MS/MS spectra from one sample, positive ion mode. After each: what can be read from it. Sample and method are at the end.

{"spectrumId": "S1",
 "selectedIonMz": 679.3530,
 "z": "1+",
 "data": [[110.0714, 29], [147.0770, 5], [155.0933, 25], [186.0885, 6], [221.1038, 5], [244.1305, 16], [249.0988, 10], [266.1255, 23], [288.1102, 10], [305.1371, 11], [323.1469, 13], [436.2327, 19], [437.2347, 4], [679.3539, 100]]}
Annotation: C29H47N10O9+; most likely C29H46N10O9 as [M+H]+. No structure assigned. Likely class: Polypeptides. RT = 0.7 min.
Peaks:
- m/z 679.3539 precursor
- m/z 288.1102 C13H14N5O3+
- m/z 266.1255 C11H16N5O3+
- m/z 249.0988 C11H13N4O3+
- m/z 221.1038 C10H13N4O2+
- m/z 155.0933 C6H11N4O+
- m/z 147.0770 C5H11N2O3+
- m/z 110.0714 C5H8N3+
Ranked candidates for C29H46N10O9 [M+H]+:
- CC(C)CC(NC(=O)CNC(=O)C(CCC(N)=O)NC(=O)C(N)Cc1cnc[nH]1)C(=O)N1CCCC1C(=O)NC(CCC(N)=O)C(=O)O 0.30
- CCC(C)C(NC(=O)CNC(=O)C(CCC(N)=O)NC(=O)C(N)Cc1cnc[nH]1)C(=O)N1CCCC1C(=O)NC(CCC(N)=O)C(=O)O (in silico) 0.04
- other 0.66

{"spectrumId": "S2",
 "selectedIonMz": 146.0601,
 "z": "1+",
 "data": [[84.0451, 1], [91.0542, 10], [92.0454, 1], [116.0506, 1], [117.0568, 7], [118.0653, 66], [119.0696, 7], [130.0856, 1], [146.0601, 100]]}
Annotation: Ion formula C9H8NO+; adduct and structure open. RT = 0.9 min.
Peaks:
- m/z 146.0601 precursor
- m/z 118.0653 C8H8N+
- m/z 91.0542 C7H7+

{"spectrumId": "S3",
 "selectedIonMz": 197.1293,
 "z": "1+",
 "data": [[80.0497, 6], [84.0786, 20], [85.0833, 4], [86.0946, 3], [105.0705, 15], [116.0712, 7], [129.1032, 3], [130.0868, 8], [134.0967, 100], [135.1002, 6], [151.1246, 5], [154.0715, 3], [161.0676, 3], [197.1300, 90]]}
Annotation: Ion formula C10H17N2O2+; adduct and structure open. May be an in-source fragment. RT = 0.9 min.
Peaks:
- m/z 197.1300 precursor
- m/z 134.0967 C9H12N+
- m/z 130.0868 C6H12NO2+
- m/z 116.0712 C5H10NO2+
- m/z 105.0705 C8H9+
- m/z 80.0497 C5H6N+

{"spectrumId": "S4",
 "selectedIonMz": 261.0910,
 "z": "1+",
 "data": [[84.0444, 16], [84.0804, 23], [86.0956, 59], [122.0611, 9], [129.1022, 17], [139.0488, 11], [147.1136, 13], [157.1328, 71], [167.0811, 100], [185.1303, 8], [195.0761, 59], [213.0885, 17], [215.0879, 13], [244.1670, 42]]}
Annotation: C10H17N2O4S+; most likely C10H16N2O4S as [M+H]+. No structure assigned. RT = 0.9 min.
Peaks:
- m/z 213.0885 C9H13N2O4+
- m/z 195.0761 C9H11N2O3+
- m/z 167.0811 C8H11N2O2+
- m/z 157.1328 C8H17N2O+
- m/z 147.1136 C6H15N2O2+
- m/z 129.1022 C6H13N2O+
- m/z 122.0611 C7H8NO+
- m/z 86.0956 C5H12N+
- m/z 84.0804 C5H10N+
- m/z 84.0444 C4H6NO+
Ranked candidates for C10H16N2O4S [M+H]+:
- CSCCC1NC(=O)C(CCC(=O)O)NC1=O (in silico) 0.12
- PyroGlu-Met, CSCCC(NC(=O)C1CCC(=O)N1)C(=O)O 0.04
- other 0.84

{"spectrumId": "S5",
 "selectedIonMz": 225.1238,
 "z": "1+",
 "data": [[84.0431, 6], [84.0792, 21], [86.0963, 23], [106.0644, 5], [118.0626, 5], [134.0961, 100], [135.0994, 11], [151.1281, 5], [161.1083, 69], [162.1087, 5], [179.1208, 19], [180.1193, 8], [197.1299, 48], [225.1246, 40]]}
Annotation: Ion formula C11H17N2O3+; adduct and structure open. RT = 1.2 min.
Peaks:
- m/z 225.1246 precursor
- m/z 197.1299 C10H17N2O2+
- m/z 161.1083 C10H13N2+
- m/z 134.0961 C9H12N+
- m/z 106.0644 C7H8N+
- m/z 86.0963 C5H12N+

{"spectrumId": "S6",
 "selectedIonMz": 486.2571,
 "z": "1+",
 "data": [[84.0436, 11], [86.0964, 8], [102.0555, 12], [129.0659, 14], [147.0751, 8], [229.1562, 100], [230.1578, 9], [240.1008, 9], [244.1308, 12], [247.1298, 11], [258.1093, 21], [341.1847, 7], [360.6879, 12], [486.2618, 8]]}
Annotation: C21H36N5O8+; most likely C21H35N5O8 as [M+H]+. No structure assigned. RT = 1.3 min.
Peaks:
- m/z 486.2618 precursor
- m/z 258.1093 C10H16N3O5+
- m/z 247.1298 C10H19N2O5+
- m/z 229.1562 C11H21N2O3+
- m/z 129.0659 C5H9N2O2+
- m/z 102.0555 C4H8NO2+
- m/z 86.0964 C5H12N+
- m/z 84.0436 C4H6NO+

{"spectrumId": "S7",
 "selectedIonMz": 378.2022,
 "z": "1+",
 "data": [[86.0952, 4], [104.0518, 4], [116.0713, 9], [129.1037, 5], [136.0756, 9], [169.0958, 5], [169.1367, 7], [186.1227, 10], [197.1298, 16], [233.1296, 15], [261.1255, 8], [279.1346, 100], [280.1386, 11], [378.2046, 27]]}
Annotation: C19H28N3O5+; most likely C19H27N3O5 as [M+H]+. No structure assigned. Likely class: Carboxylic acids and derivatives. RT = 1.8 min.
Peaks:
- m/z 378.2046 precursor
- m/z 279.1346 C14H19N2O4+
- m/z 233.1296 C13H17N2O2+
- m/z 197.1298 C10H17N2O2+
- m/z 186.1227 C8H16N3O2+
- m/z 136.0756 C8H10NO+
- m/z 116.0713 C5H10NO2+
Ranked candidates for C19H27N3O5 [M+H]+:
- Val-Tyr-Pro, CC(C)C(N)C(=O)NC(Cc1ccc(O)cc1)C(=O)N1CCCC1C(=O)O 0.12
- Val-Pro-Tyr, CC(C)C(N)C(=O)N1CCCC1C(=O)NC(Cc1ccc(O)cc1)C(=O)O 0.07
- other 0.81

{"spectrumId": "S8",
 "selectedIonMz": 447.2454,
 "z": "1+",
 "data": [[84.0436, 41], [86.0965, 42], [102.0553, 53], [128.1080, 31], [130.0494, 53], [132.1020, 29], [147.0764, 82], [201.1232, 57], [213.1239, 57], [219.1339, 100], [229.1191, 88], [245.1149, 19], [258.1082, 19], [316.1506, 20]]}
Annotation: C19H35N4O8+; most likely C19H34N4O8 as [M+H]+. No structure assigned. RT = 2.0 min.
Peaks:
- m/z 316.1506 C13H22N3O6+
- m/z 258.1082 C10H16N3O5+
- m/z 245.1149 C10H17N2O5+
- m/z 229.1191 C10H17N2O4+
- m/z 219.1339 C9H19N2O4+
- m/z 213.1239 C10H17N2O3+
- m/z 201.1232 C9H17N2O3+
- m/z 147.0764 C5H11N2O3+
- m/z 132.1020 C6H14NO2+
- m/z 130.0494 C5H8NO3+
- m/z 128.1080 C7H14NO+
- m/z 102.0553 C4H8NO2+
- m/z 86.0965 C5H12N+
- m/z 84.0436 C4H6NO+

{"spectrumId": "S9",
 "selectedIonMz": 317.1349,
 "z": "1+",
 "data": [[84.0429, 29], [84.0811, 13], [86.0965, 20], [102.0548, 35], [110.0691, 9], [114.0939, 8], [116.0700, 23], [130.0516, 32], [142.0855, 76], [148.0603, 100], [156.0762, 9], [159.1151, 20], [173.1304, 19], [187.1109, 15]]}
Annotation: C13H21N2O7+; most likely C13H20N2O7 as [M+H]+. No structure assigned. RT = 2.1 min.
Peaks:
- m/z 148.0603 C5H10NO4+
- m/z 142.0855 C7H12NO2+
- m/z 130.0516 C8H6N2+•
- m/z 116.0700 C5H10NO2+
- m/z 102.0548 C4H8NO2+
- m/z 86.0965 C5H12N+
- m/z 84.0811 C5H10N+

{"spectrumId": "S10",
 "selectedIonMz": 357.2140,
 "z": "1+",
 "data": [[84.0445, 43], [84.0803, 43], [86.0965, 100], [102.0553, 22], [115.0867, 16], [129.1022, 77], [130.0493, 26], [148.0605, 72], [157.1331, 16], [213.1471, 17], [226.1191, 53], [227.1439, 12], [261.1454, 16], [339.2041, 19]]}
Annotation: C16H29N4O5+; most likely C16H28N4O5 as [M+H]+. No structure assigned. RT = 2.3 min.
Peaks:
- m/z 339.2041 C16H27N4O4+
- m/z 261.1454 C11H21N2O5+
- m/z 226.1191 C10H16N3O3+
- m/z 157.1331 C8H17N2O+
- m/z 148.0605 C5H10NO4+
- m/z 130.0493 C5H8NO3+
- m/z 129.1022 C6H13N2O+
- m/z 115.0867 C5H11N2O+
- m/z 102.0553 C4H8NO2+
- m/z 86.0965 C5H12N+
- m/z 84.0803 C5H10N+
- m/z 84.0445 C4H6NO+

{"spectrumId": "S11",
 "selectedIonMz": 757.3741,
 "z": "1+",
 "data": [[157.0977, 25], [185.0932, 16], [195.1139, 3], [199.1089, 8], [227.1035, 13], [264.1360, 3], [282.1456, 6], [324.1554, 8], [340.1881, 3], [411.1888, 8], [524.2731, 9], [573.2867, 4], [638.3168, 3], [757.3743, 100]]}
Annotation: C32H53N8O13+; most likely C32H52N8O13 as [M+H]+. No structure assigned. Likely class: Polypeptides. RT = 2.3 min.
Peaks:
- m/z 757.3743 precursor
- m/z 638.3168 C28H44N7O10+
- m/z 199.1089 C9H15N2O3+
- m/z 195.1139 C10H15N2O2+
- m/z 185.0932 C8H13N2O3+
- m/z 157.0977 C7H13N2O2+

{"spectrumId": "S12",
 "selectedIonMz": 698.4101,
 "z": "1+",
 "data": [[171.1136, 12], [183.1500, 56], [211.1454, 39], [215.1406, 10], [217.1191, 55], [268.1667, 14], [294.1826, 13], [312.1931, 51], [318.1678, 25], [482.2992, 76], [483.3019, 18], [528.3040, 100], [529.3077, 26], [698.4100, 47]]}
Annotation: C32H56N7O10+; most likely C32H55N7O10 as [M+H]+. No structure assigned. Likely class: Polypeptides. RT = 2.4 min.
Peaks:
- m/z 698.4100 precursor
- m/z 268.1667 C13H22N3O3+
- m/z 211.1454 C11H19N2O2+
- m/z 183.1500 C10H19N2O+
- m/z 171.1136 C8H15N2O2+

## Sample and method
Organism: Escherichia coli
Acquired on: maXis 4G
Preparation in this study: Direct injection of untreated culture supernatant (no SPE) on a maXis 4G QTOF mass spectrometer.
Run details: method: direct injection, maXis 4G; setting: American Gut bloom isolates; extract: untreated, no SPE; material: culture supernatant
Title: AMG Bloom Attack untreated supernatant
Tags: bloom, bacteria, cultures
